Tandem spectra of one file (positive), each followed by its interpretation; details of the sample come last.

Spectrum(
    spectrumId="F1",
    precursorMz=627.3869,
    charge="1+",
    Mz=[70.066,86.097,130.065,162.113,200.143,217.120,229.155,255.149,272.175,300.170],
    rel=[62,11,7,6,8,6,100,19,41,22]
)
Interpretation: Ion C33H51N6O6+, likely [M+H]+ of C33H50N6O6; structure open. Likely class: Polypeptides. Retention time: 210 s.
Fragment ions: 70.066 = C4H8N+; 86.097 = C5H12N+; 130.065 = C9H8N+; 162.113 = C7H16NO3+; 200.143 = C14H18N+; 229.155 = C11H21N2O3+; 255.149 = C16H19N2O+

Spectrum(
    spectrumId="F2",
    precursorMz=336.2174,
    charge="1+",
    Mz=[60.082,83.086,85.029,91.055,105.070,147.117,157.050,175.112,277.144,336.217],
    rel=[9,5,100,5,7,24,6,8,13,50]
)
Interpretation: The ion is C19H30NO4+. Likely class: Fatty Acyls. Retention time: 211 s.
Fragment ions: 60.082 = C3H10N+; 83.086 = C6H11+; 85.029 = C4H5O2+; 91.055 = C7H7+; 105.070 = C8H9+; 147.117 = C11H15+ (loss of C8H15NO4); 157.050 = C7H9O4+ (loss of C12H21N); 175.112 = C12H15O+ (loss of C7H15NO3); 277.144 = C16H21O4+ (loss of C3H9N); 336.217 = C19H30NO4+ precursor

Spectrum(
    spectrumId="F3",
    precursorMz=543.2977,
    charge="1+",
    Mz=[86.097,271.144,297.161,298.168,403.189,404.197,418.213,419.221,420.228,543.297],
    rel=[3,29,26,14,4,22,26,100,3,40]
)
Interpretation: Unassigned. Retention time: 213 s.

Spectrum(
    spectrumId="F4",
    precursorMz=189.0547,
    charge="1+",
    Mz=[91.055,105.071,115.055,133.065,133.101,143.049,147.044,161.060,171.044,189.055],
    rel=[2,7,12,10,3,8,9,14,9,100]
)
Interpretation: The ion is C11H9O3+. Retention time: 216 s.
Fragment ions: 91.055 = C7H7+ (loss of C4H2O3); 105.071 = C8H9+ (loss of C3O3); 115.055 = C9H7+ (loss of C2H2O3); 133.065 = C9H9O+ (loss of C2O2); 143.049 = C10H7O+ (loss of CH2O2); 147.044 = C9H7O2+ (loss of C2H2O); 161.060 = C10H9O2+ (loss of CO); 171.044 = C11H7O2+ (loss of H2O); 189.055 = C11H9O3+ precursor

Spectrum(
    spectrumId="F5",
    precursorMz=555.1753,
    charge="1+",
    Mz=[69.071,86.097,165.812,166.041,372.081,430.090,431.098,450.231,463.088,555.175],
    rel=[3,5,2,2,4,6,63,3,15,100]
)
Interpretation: Formula C24H23FN8O7 ([M+H]+), rings plus double bonds: 17. No structure assigned. Retention time: 220 s.
Fragment ions: 69.071 = C5H9+; 86.097 = C5H12N+; 430.090 = C17H13FN7O6+ (loss of C7H11NO); 463.088 = C20H13N7O7+•; 555.175 = C24H24FN8O7+ precursor

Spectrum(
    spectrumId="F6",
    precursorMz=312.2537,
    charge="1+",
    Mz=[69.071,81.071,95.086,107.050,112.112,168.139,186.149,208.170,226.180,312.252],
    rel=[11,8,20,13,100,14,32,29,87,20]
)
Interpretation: The ion is C18H34NO3+. Retention time: 220 s.
Fragment ions: 69.071 = C5H9+; 81.071 = C6H9+; 95.086 = C7H11+; 107.050 = C7H7O+; 112.112 = C7H14N+; 168.139 = C10H18NO+ (loss of C8H16O2); 186.149 = C10H20NO2+ (loss of C8H14O); 208.170 = C13H22NO+ (loss of C5H12O2); 226.180 = C13H24NO2+ (loss of C5H10O); 312.252 = C18H34NO3+ precursor

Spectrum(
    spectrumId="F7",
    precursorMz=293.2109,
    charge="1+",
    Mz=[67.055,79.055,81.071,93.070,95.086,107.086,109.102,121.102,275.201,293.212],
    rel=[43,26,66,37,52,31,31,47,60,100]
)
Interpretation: The ion is C18H29O3+. Likely class: Fatty Acyls. Retention time: 223 s.
Fragment ions: 67.055 = C5H7+; 79.055 = C6H7+; 81.071 = C6H9+; 93.070 = C7H9+; 95.086 = C7H11+ (loss of C11H18O3); 107.086 = C8H11+ (loss of C10H18O3); 109.102 = C8H13+ (loss of C10H16O3); 121.102 = C9H13+ (loss of C9H16O3); 275.201 = C18H27O2+ (loss of H2O); 293.212 = C18H29O3+ precursor

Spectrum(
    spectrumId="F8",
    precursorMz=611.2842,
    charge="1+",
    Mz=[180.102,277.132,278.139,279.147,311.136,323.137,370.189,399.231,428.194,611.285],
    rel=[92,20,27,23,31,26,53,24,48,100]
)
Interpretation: Ion C33H40N4NaO6+, likely [M+Na]+ of C33H40N4O6; structure open. Likely class: Tetrapyrroles and derivatives. Retention time: 226 s.
Fragment ions: 180.102 = C10H14NO2+; 277.132 = C16H18N2NaO+; 278.139 = C15H20NO4+; 370.189 = C22H25N3NaO+; 399.231 = C26H32NaO2+; 428.194 = C24H27N3NaO3+ (loss of C9H13NO3); 611.285 = C33H40N4NaO6+ precursor
Ranked candidates for C33H40N4O6 [M+Na]+: CC=C1C(=Cc2[nH]c(C=C3N=C(CC4NC(=O)C(CC)=C4C)C(C)=C3CCC(=O)O)c(CCC(=O)O)c2C)NC(=O)C1C (in silico) (0.10); none of these (0.90)

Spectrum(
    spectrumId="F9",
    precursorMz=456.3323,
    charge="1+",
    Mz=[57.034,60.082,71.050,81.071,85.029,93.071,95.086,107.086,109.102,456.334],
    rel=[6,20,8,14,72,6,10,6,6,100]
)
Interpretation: [M+H]+ of CAR 18:2;O2, C25H45NO6 (rule-based lipid annotation). The places of the oxygens and of any double bond are not determined. Retention time: 229 s.
Fragment ions: 57.034 = C3H5O+; 60.082 = C3H10N+; 71.050 = C4H7O+; 81.071 = C6H9+; 85.029 = C4H5O2+; 93.071 = C7H9+; 95.086 = C7H11+; 107.086 = C8H11+; 109.102 = C8H13+; 456.334 = C25H46NO6+ precursor

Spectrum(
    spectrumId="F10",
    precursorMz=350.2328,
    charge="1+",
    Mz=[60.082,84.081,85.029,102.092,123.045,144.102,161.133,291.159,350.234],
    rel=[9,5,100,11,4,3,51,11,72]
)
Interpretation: The ion is C20H32NO4+. Likely class: Fatty Acyls. Retention time: 230 s.
Fragment ions: 60.082 = C3H10N+; 84.081 = C5H10N+; 85.029 = C4H5O2+; 102.092 = C5H12NO+; 161.133 = C12H17+ (loss of C8H15NO4); 291.159 = C17H23O4+ (loss of C3H9N); 350.234 = C20H32NO4+ precursor

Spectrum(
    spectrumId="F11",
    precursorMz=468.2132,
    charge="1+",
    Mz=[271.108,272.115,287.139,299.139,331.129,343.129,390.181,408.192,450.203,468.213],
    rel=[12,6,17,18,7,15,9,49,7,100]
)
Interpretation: Ion C25H30N3O6+, likely [M+H]+ of C25H29N3O6; structure open. Likely class: Tetrapyrroles and derivatives. Retention time: 230 s.
Fragment ions: 271.108 = C15H15N2O3+ (loss of C10H15NO3); 287.139 = C16H19N2O3+ (loss of C9H11NO3); 299.139 = C17H19N2O3+ (loss of C8H11NO3); 331.129 = C17H19N2O5+ (loss of C8H11NO); 343.129 = C18H19N2O5+ (loss of C7H11NO); 390.181 = C23H24N3O3+ (loss of C2H6O3); 408.192 = C23H26N3O4+ (loss of C2H4O2); 450.203 = C25H28N3O5+ (loss of H2O); 468.213 = C25H30N3O6+ precursor
Ranked candidates for C25H29N3O6 [M+H]+: CCC1=C(C)C(=Cc2[nH]c(C=C3NC(=O)C(C)=C3CCC(=O)O)c(CCC(=O)O)c2C)NC1=O (in silico) (0.10); CCC1=C(C)C(=O)NC1=Cc1[nH]c(C=C2NC(=O)C(C)=C2CCC(=O)O)c(CCC(=O)O)c1C (in silico) (0.03); none of these (0.87)

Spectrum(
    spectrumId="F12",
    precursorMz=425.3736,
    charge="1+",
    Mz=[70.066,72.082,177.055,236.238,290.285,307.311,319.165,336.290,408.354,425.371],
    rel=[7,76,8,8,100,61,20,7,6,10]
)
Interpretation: The ion is C25H49N2O3+. Retention time: 232 s.
Fragment ions: 70.066 = C4H8N+; 72.082 = C4H10N+; 236.238 = C16H30N+ (loss of C9H19NO3); 290.285 = C20H36N+ (loss of C5H13NO3); 307.311 = C20H39N2+ (loss of C5H10O3); 336.290 = C21H38NO2+ (loss of C4H11NO); 425.371 = C25H49N2O3+ precursor

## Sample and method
Sample origin: Homo sapiens
MS platform: Q Exactive
Method: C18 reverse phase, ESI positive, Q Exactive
Time: visit T3
Material: feces
Clinical group: rheumatoid arthritis
Treatment: anti-inflammatory diet
Extract: methanol-water (1:1)
Dataset: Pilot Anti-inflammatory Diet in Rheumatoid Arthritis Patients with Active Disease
Keywords: rheumatoid arthritis, diet
